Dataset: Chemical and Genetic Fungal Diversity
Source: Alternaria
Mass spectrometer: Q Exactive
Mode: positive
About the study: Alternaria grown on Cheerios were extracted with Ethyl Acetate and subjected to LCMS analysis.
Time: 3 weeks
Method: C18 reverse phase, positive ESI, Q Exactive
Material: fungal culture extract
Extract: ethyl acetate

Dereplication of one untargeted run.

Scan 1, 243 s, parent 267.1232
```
111.0441;100% (C6H7O2+ loss of C8H12O3)
203.1068;69% (C13H15O2+ loss of CH2O2 + H2O)
105.0700;54% (C8H9+ loss of C6H10O5)
231.1017;51% (C14H15O3+ loss of 2 H2O)
143.0856;50% (C11H11+ loss of C3H8O5)
137.0599;49% (C8H9O2+ loss of C6H10O3)
189.0911;44% (C12H13O2+ loss of C2H6O3)
133.0649;43% (C9H9O+ loss of C5H10O4)
107.0492;39% (C7H7O+ loss of C7H12O4)
185.0963;38% (C13H13O+ loss of CH6O4)
153.0547;32% (C8H9O3+ loss of C6H10O2)
129.0700;29% (C10H9+ loss of C4H10O5)
85.0285;27% (C4H5O2+ loss of C10H14O3)
171.0805;26% (C12H11O+ loss of C2H8O4)
99.0442;26% (C5H7O2+ loss of C9H12O3)
101.0235;25% (C4H5O3+ loss of C10H14O2)
109.0649;23% (C7H9O+ loss of C7H10O4)
213.0912;22% (C14H13O2+ loss of 3 H2O)
91.0543;21% (C7H7+ loss of C7H12O5)
249.1100;21%
107.0856;20% (C8H11+ loss of C6H8O5)
151.0755;20% (C9H11O2+ loss of C5H8O3)
```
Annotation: The ion is C14H19O5+. Confidence 0.99.

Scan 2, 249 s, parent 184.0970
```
184.0969;100% (C9H14NO3+ precursor)
139.0755;37% (C8H11O2+ loss of CH3NO)
125.0598;27% (C7H9O2+ loss of C2H5NO)
167.0704;22% (C9H11O3+ loss of NH3)
121.1013;14%
81.0700;12% (C6H9+ loss of C3H5NO3)
167.1067;10%
166.0862;9% (C9H12NO2+ loss of H2O)
157.0861;5% (C8H13O3+ loss of HCN)
72.0809;5% (C4H10N+ loss of C5H4O3)
142.0498;4% (C6H8NO3+ loss of C3H6)
123.1169;4%
93.0700;4% (C7H9+ loss of C2H5NO3)
67.0544;4% (C5H7+ loss of C4H7NO3)
97.0649;4% (C6H9O+ loss of C3H5NO2)
142.0864;4% (C7H12NO2+ loss of C2H2O)
100.0757;3% (C5H10NO+ loss of C4H4O2)
121.0649;3% (C8H9O+ loss of CH5NO2)
149.0961;3%
141.0547;3% (C7H9O3+ loss of C2H5N)
79.0543;3% (C6H7+ loss of C3H7NO3)
111.0805;3% (C7H11O+ loss of C2H3NO2)
```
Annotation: Ion C9H14NO3+, likely [M+H]+ of C9H13NO3; structure open. Confidence 0.93.
Structure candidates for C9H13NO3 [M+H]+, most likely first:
  3-Aipta, CC(=O)C1=C(O)C(C(C)C)NC1=O: 20%
  something else: 80%

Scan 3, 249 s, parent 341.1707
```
341.1706;100% (C16H25N2O6+ precursor)
267.1705;53% (C14H23N2O3+ loss of C2H2O3)
313.1758;45% (C15H25N2O5+ loss of CO)
295.1653;41% (C15H23N2O4+ loss of CH2O2)
168.1020;34% (C9H14NO2+ loss of C7H11NO4)
323.1600;15% (C16H23N2O5+ loss of H2O)
84.0808;11% (C5H10N+)
184.1333;6% (C10H18NO2+ loss of C6H7NO4)
268.1740;5%
249.1598;5% (C14H21N2O2+ loss of C2H4O4)
314.1790;4%
296.1683;4%
221.1650;3% (C13H21N2O+ loss of C3H4O5)
196.0971;3% (C10H14NO3+ loss of C6H11NO3)
170.1175;2%
156.1020;2%
324.1632;2%
169.1055;1%
229.1551;1%
239.1758;1%
```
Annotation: Ion C16H25N2O6+, likely [M+H]+ of C16H24N2O6; structure open. Confidence 0.87.

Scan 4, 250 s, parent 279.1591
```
243.1381;100% (C16H19O2+ loss of 2 H2O)
279.1581;100% (C16H23O4+ precursor)
137.0598;72% (C8H9O2+ loss of C8H14O2)
123.0805;63% (C8H11O+ loss of C8H12O3)
261.1487;63% (C16H21O3+ loss of H2O)
109.0649;44% (C7H9O+ loss of C9H14O3)
225.1276;40% (C16H17O+ loss of 3 H2O)
151.0754;35% (C9H11O2+ loss of C7H12O2)
81.0700;24% (C6H9+ loss of C10H14O4)
107.0856;24% (C8H11+ loss of C8H12O4)
147.0805;24% (C10H11O+ loss of C6H12O3)
95.0856;23% (C7H11+ loss of C9H12O4)
177.0911;22% (C11H13O2+ loss of C5H10O2)
215.1432;20% (C15H19O+ loss of CH2O2 + H2O)
105.0700;20% (C8H9+ loss of C8H14O4)
207.1175;15% (C16H15+ loss of H8O4)
197.1327;15% (C15H17+ loss of CH6O4)
79.0542;14% (C6H7+)
133.0650;13% (C9H9O+ loss of C7H14O3)
159.0805;13% (C11H11O+ loss of C5H12O3)
183.1171;13% (C14H15+ loss of C2H8O4)
131.0856;13% (C10H11+ loss of C6H12O4)
```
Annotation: The ion is C16H23O4+. Confidence 1.00.

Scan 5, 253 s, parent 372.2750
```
116.1071;100% (C6H14NO+)
372.2747;60% (C20H38NO5+ precursor)
147.0653;36% (C6H11O4+)
129.0548;27% (C6H9O3+)
123.1169;23% (C9H15+)
295.1538;17%
101.0599;16% (C5H9O2+)
111.0442;14% (C6H7O2+)
193.0473;13%
81.0700;10% (C6H9+)
76.0758;9% (C3H10NO+)
137.0598;9% (C8H9O2+)
71.0857;9% (C5H11+)
57.0702;7% (C4H9+)
101.0236;6% (C4H5O3+)
121.0650;6% (C8H9O+)
309.2065;6% (C18H29O4+ loss of C2H9NO)
95.0856;6% (C7H11+)
182.1540;6% (C11H20NO+ loss of C9H18O4)
142.1227;5% (C8H16NO+)
84.0809;5% (C5H10N+)
203.1051;5%
```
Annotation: Ion C20H38NO5+, likely [M+H]+ of C20H37NO5; structure open. Class: Fatty Acyls. Confidence 0.86.
Structure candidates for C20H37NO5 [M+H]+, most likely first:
  CCOC(=O)CCCCC(=O)OC1CC(C)(C)N(CCOC)C(C)(C)C1 (in silico): 13%
  something else: 87%

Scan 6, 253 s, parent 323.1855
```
137.0598;100% (C8H9O2+ loss of C10H18O3)
323.1856;72% (C18H27O5+ precursor)
109.0649;68% (C7H9O+)
177.0912;27% (C11H13O2+ loss of C7H14O3)
149.0962;26% (C10H13O+ loss of C8H14O4)
269.1539;21% (C18H21O2+ loss of 3 H2O)
305.1749;15% (C18H25O4+ loss of H2O)
131.0857;15% (C10H11+ loss of C8H16O5)
287.1642;15% (C18H23O3+ loss of 2 H2O)
159.0805;13% (C11H11O+ loss of C7H16O4)
195.1018;13% (C11H15O3+ loss of C7H12O2)
81.0700;13% (C6H9+)
107.0856;12% (C8H11+)
133.0650;12% (C9H9O+ loss of C9H18O4)
135.0805;11% (C9H11O+ loss of C9H16O4)
93.0700;8% (C7H9+)
95.0492;8% (C6H7O+)
117.0700;7% (C9H9+)
207.1016;7% (C12H15O3+ loss of C6H12O2)
121.1013;7%
107.0493;7% (C7H7O+)
79.0543;6% (C6H7+)
```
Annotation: The ion is C18H27O5+. Confidence 0.99.

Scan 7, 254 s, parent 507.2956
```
507.2975;100% (C28H43O8+ precursor)
97.0649;43% (C6H9O+)
380.0593;32%
71.0493;31% (C4H7O+)
189.0914;30% (C12H13O2+)
471.2751;30% (C28H39O6+ loss of 2 H2O)
201.0910;28% (C13H13O2+)
331.1546;28% (C19H23O5+ loss of C9H20O3)
437.2170;26% (C23H33O8+ loss of C5H10)
111.0806;26% (C7H11O+)
195.1383;23% (C12H19O2+)
121.1014;22%
69.0701;21% (C5H9+)
453.2642;20% (C28H37O5+ loss of 3 H2O)
95.0857;20% (C7H11+)
83.0857;19% (C6H11+)
187.0756;19% (C12H11O2+)
489.2867;18% (C28H41O7+ loss of H2O)
81.0700;17% (C6H9+)
179.1433;17% (C12H19O+)
135.0806;16% (C9H11O+)
163.0753;16% (C10H11O2+)
```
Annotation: The ion is C28H43O8+. Confidence 0.96.

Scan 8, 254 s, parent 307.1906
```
137.0598;100% (C8H9O2+ loss of C10H18O2)
109.0649;64% (C7H9O+ loss of C11H18O3)
307.1905;58% (C18H27O4+ precursor)
161.0962;34% (C11H13O+ loss of C7H14O3)
85.0649;19% (C5H9O+)
289.1801;16% (C18H25O3+ loss of H2O)
119.0856;16% (C9H11+ loss of C9H16O4)
93.0700;14% (C7H9+)
121.0649;14% (C8H9O+ loss of C10H18O3)
133.1013;13% (C10H13+ loss of C8H14O4)
81.0700;12% (C6H9+)
137.0960;11% (C9H13O+ loss of C9H14O3)
271.1695;11% (C18H23O2+ loss of 2 H2O)
97.0649;10% (C6H9O+)
79.0543;9% (C6H7+)
143.0857;7% (C11H11+ loss of C7H16O4)
91.0543;7% (C7H7+)
95.0856;7% (C7H11+)
95.0492;7% (C6H7O+)
165.0911;5% (C10H13O2+ loss of C8H14O2)
207.1016;5% (C12H15O3+ loss of C6H12O)
147.0807;5% (C10H11O+ loss of C8H16O3)
```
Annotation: The ion is C18H27O4+. Confidence 0.99.

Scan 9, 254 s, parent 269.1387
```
233.1172;100% (C14H17O3+ loss of 2 H2O)
137.0598;74% (C8H9O2+ loss of C6H12O3)
187.1119;71% (C13H15O+ loss of CH6O4)
215.1069;69% (C14H15O2+ loss of 3 H2O)
107.0492;68% (C7H7O+ loss of C7H14O4)
135.0806;65% (C9H11O+ loss of C5H10O4)
205.1225;62% (C13H17O2+ loss of CH2O2 + H2O)
111.0442;43% (C6H7O2+ loss of C8H14O3)
169.1013;42% (C13H13+ loss of CH8O5)
173.0963;41% (C12H13O+ loss of C2H8O4)
153.0547;40% (C8H9O3+ loss of C6H12O2)
101.0235;35% (C4H5O3+ loss of C10H16O2)
93.0700;34% (C7H9+ loss of C7H12O5)
145.1013;34% (C11H13+ loss of C3H8O5)
109.0649;34% (C7H9O+ loss of C7H12O4)
81.0700;32% (C6H9+ loss of C8H12O5)
133.1014;31% (C10H13+ loss of C4H8O5)
191.1068;29% (C12H15O2+ loss of C2H6O3)
91.0543;27% (C7H7+ loss of C7H14O5)
135.0443;23% (C8H7O2+ loss of C6H14O3)
159.1171;22% (C12H15+ loss of C2H6O5)
121.1013;20%
```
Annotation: Ion C14H21O5+, likely [M+H]+ of C14H20O5; structure open. Confidence 0.78.

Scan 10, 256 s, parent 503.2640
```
503.2626;100% (C28H39O8+ precursor)
123.1169;76% (C9H15+)
485.2582;26%
81.0700;24% (C6H9+)
83.0856;23% (C6H11+)
109.0649;20% (C7H9O+)
161.0962;18% (C11H13O+)
467.2453;17%
461.2905;16%
121.0649;15% (C8H9O+)
95.0856;14% (C7H11+)
97.0649;13% (C6H9O+)
137.0598;13% (C8H9O2+)
95.0493;13% (C6H7O+)
173.0964;12% (C12H13O+)
187.1121;12% (C13H15O+)
145.1013;12% (C11H13+)
107.0856;12% (C8H11+)
159.0806;12% (C11H11O+)
121.1014;12%
463.1137;11%
147.0805;11% (C10H11O+)
```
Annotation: The ion is C28H39O8+. Confidence 0.98.

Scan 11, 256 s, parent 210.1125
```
154.0499;100% (C7H8NO3+ loss of C4H8)
112.0394;18% (C5H6NO2+ loss of C6H10O)
168.0655;13% (C8H10NO3+ loss of C3H6)
210.1125;8% (C11H16NO3+ precursor)
150.0550;4% (C8H8NO2+ loss of C3H8O)
182.0813;4%
155.0534;4%
151.1119;3%
133.1013;3%
```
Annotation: The ion is C11H16NO3+. Confidence 1.00.

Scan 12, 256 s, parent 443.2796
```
425.2686;100% (C27H37O4+ loss of H2O)
407.2581;67% (C27H35O3+ loss of 2 H2O)
443.2789;54% (C27H39O5+ precursor)
311.2006;25% (C21H27O2+ loss of C6H12O3)
426.2728;17%
121.0649;16% (C8H9O+)
123.0805;15% (C8H11O+)
389.2477;13% (C27H33O2+ loss of 3 H2O)
329.2113;12% (C21H29O3+ loss of C6H10O2)
408.2616;11%
283.1695;10% (C19H23O2+ loss of C8H16O3)
109.0649;9% (C7H9O+)
179.1067;9% (C11H15O2+)
85.0659;8%
95.0867;8%
357.2060;7% (C22H29O4+ loss of C5H10O)
161.0963;6% (C11H13O+)
137.0962;6% (C9H13O+)
107.0856;6% (C8H11+)
265.1599;6%
406.2454;6%
113.0597;6% (C6H9O2+)
```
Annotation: The ion is C27H39O5+. Confidence 1.00.
